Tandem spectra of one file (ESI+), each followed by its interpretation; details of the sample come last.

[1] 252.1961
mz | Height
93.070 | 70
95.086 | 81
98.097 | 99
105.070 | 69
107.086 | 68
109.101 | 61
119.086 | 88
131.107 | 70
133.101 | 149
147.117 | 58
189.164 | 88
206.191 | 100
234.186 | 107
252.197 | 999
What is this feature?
Ion formula C15H26NO2+; adduct and structure open. Observed at 4.6 min.
Assigned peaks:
- 252.197 = C15H26NO2+ (precursor)
- 234.186 = C15H24NO+ (loss of H2O)
- 206.191 = C14H24N+ (loss of CH2O2)
- 189.164 = C14H21+ (loss of CH5NO2)
- 147.117 = C11H15+
- 133.101 = C10H13+
- 131.107 = C7H15O2+
- 119.086 = C9H11+
- 109.101 = C8H13+
- 107.086 = C8H11+
- 105.070 = C8H9+
- 98.097 = C6H12N+
- 95.086 = C7H11+
- 93.070 = C7H9+

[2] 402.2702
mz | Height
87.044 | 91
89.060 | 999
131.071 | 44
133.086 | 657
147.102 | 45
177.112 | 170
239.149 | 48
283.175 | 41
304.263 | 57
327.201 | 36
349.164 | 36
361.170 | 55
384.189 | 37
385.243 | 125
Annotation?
Ion C17H40NO9+, likely [M+NH4]+ of C17H36O9; structure open. Observed at 4.0 min.
Assigned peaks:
- 385.243 = C17H37O9+ (loss of NH3)
- 283.175 = C12H27O7+
- 239.149 = C10H23O6+
- 177.112 = C8H17O4+
- 147.102 = C7H15O3+
- 133.086 = C6H13O3+
- 131.071 = C6H11O3+
- 89.060 = C4H9O2+
- 87.044 = C4H7O2+

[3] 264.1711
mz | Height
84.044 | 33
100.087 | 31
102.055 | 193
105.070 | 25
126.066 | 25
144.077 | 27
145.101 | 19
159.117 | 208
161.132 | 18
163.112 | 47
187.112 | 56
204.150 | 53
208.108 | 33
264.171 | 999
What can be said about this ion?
Ion formula C14H22N3O2+; adduct and structure open. This ion alone may not settle the call. Observed at 5.1 min.
Assigned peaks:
- 264.171 = C14H22N3O2+ (precursor)
- 208.108 = C10H14N3O2+ (loss of C4H8)
- 204.150 = C12H18N3+ (loss of C2H4O2)
- 187.112 = C13H15O+ (loss of CH7N3O)
- 163.112 = C11H15O+
- 161.132 = C12H17+
- 159.117 = C12H15+
- 145.101 = C11H13+
- 144.077 = C5H10N3O2+
- 126.066 = C5H8N3O+
- 105.070 = C8H9+
- 102.055 = C4H8NO2+
- 100.087 = C4H10N3+
- 84.044 = C4H6NO+

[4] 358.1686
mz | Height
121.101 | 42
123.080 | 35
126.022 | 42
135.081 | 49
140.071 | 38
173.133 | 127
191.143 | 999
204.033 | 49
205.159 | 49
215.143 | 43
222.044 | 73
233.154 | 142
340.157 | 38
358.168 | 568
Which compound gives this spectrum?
Tentative composition C17H28NO5S+. Observed at 6.2 min.
Assigned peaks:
- 358.168 = C17H28NO5S+ (precursor)
- 233.154 = C15H21O2+
- 222.044 = C7H12NO5S+
- 215.143 = C15H19O+
- 205.159 = C14H21O+
- 204.033 = C7H10NO4S+
- 191.143 = C13H19O+
- 173.133 = C13H17+
- 135.081 = C9H11O+
- 126.022 = C2H8NO3S+
- 121.101 = C9H13+

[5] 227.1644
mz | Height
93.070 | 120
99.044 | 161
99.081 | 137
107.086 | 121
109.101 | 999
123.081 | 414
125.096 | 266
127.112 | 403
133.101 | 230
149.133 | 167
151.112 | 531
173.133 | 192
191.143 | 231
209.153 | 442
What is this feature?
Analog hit: 7-methylidene-10-oxo-4-propan-2-ylundec-5-enoic acid | C=C(C=CC(CCC(=O)O)C(C)C)CCC(C)=O | [M+H]+ | delta -26.0157 | -C2H2. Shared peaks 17, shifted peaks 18. So [M+H]+ of C13H22O3. The scaffold is a hypothesis. Observed at 4.9 min.
Assigned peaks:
- 209.153 = C13H21O2+ (loss of H2O)
- 191.143 = C13H19O+ (loss of 2 H2O)
- 173.133 = C13H17+ (loss of 3 H2O)
- 151.112 = C10H15O+ (loss of C3H8O2)
- 149.133 = C11H17+ (loss of C2H6O3)
- 133.101 = C10H13+ (loss of C3H10O3)
- 127.112 = C8H15O+
- 123.081 = C8H11O+
- 109.101 = C8H13+
- 107.086 = C8H11+
- 99.044 = C5H7O2+
- 93.070 = C7H9+

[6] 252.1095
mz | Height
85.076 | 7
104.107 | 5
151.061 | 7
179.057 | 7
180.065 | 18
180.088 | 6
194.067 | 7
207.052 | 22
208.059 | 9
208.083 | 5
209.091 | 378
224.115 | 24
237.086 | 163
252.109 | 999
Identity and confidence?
Tentative composition C10H14N5O3+. Observed at 6.0 min.
Assigned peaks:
- 252.109 = C10H14N5O3+ (precursor)
- 237.086 = C9H11N5O3+•
- 224.115 = C9H14N5O2+ (loss of CO)
- 209.091 = C8H11N5O2+•
- 207.052 = C8H7N4O3+ (loss of C2H7N)

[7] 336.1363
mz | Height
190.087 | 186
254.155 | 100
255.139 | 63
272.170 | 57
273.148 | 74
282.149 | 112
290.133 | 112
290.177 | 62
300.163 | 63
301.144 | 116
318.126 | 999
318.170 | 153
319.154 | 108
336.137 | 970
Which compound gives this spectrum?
Ion C18H23ClNO3+, likely [M+H]+ of C18H22ClNO3; structure open. Observed at 6.5 min.
Assigned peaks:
- 336.137 = C18H23ClNO3+ (precursor)
- 318.126 = C18H21ClNO2+ (loss of H2O)
- 282.149 = C18H20NO2+ (loss of H3ClO)
- 273.148 = C17H21O3+ (loss of CH2ClN)
- 255.139 = C17H19O2+ (loss of CH4ClNO)
- 254.155 = C17H20NO+ (loss of CH3ClO2)
- 190.087 = C11H12NO2+

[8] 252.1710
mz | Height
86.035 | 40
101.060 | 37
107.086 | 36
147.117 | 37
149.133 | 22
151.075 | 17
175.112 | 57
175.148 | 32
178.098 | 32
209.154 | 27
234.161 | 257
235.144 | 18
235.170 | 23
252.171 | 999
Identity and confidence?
Ion C13H22N3O2+, likely [M+H]+ of C13H21N3O2; structure open. Observed at 5.0 min.
Assigned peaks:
- 252.171 = C13H22N3O2+ (precursor)
- 235.144 = C13H19N2O2+ (loss of NH3)
- 234.161 = C13H20N3O+ (loss of H2O)
- 178.098 = C9H12N3O+ (loss of C4H10O)
- 175.112 = C12H15O+ (loss of CH7N3O)
- 151.075 = C9H11O2+
- 149.133 = C11H17+
- 147.117 = C11H15+
- 107.086 = C8H11+
- 101.060 = C5H9O2+

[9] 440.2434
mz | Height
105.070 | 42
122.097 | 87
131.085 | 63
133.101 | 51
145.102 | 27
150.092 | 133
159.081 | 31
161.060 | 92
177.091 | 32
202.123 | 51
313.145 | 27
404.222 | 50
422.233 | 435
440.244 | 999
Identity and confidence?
Ion formula C26H34NO5+; adduct and structure open. Observed at 5.7 min.
Assigned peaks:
- 440.244 = C26H34NO5+ (precursor)
- 422.233 = C26H32NO4+ (loss of H2O)
- 404.222 = C26H30NO3+ (loss of 2 H2O)
- 313.145 = C19H21O4+
- 202.123 = C13H16NO+
- 177.091 = C11H13O2+
- 161.060 = C10H9O2+
- 159.081 = C11H11O+
- 150.092 = C9H12NO+
- 145.102 = C11H13+
- 133.101 = C10H13+
- 131.085 = C10H11+
- 122.097 = C8H12N+
- 105.070 = C8H9+

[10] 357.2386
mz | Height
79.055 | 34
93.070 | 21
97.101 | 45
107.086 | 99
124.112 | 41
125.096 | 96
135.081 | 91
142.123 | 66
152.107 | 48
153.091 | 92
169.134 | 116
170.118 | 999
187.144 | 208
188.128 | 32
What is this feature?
Ion C18H33N2O5+, likely [M+H]+ of C18H32N2O5; structure open. Observed at 6.5 min.
Ranked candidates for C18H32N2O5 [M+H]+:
- NC(=O)CCCCCCCC(=O)NC(=O)CCCCCCCC(=O)O (in silico), p=0.19
- not listed, p=0.81
Assigned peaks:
- 187.144 = C9H19N2O2+
- 170.118 = C9H16NO2+
- 169.134 = C9H17N2O+
- 153.091 = C9H13O2+
- 152.107 = C9H14NO+
- 142.123 = C8H16NO+
- 135.081 = C9H11O+
- 125.096 = C8H13O+
- 124.112 = C8H14N+
- 107.086 = C8H11+
- 97.101 = C7H13+

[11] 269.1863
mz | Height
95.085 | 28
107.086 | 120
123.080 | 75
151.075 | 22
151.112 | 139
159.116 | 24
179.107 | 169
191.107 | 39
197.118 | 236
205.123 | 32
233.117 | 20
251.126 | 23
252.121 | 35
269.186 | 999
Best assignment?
Tentative composition C14H25N2O3+. Observed at 4.6 min.
Assigned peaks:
- 269.186 = C14H25N2O3+ (precursor)
- 205.123 = C13H17O2+ (loss of CH8N2O)
- 197.118 = C11H17O3+ (loss of C3H8N2)
- 191.107 = C12H15O2+ (loss of C2H10N2O)
- 179.107 = C11H15O2+ (loss of C3H10N2O)
- 159.116 = C12H15+
- 151.112 = C10H15O+
- 151.075 = C9H11O2+
- 123.080 = C8H11O+
- 107.086 = C8H11+
- 95.085 = C7H11+

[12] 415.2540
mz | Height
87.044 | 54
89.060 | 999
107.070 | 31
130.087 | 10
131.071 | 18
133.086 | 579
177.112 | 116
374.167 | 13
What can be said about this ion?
Ion formula C18H39O10+; adduct and structure open. Likely class: Organooxygen compounds. Observed at 3.9 min.
Assigned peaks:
- 177.112 = C8H17O4+
- 133.086 = C6H13O3+
- 89.060 = C4H9O2+
- 87.044 = C4H7O2+

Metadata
Source given for the study: environmental samples
Mass spectrometer: Q Exactive
Method: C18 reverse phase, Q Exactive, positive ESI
Extract: solid phase extraction (PPL), methanol
Material: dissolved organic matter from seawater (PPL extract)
Study: Lab ETNP 2017 and 2018
MassIVE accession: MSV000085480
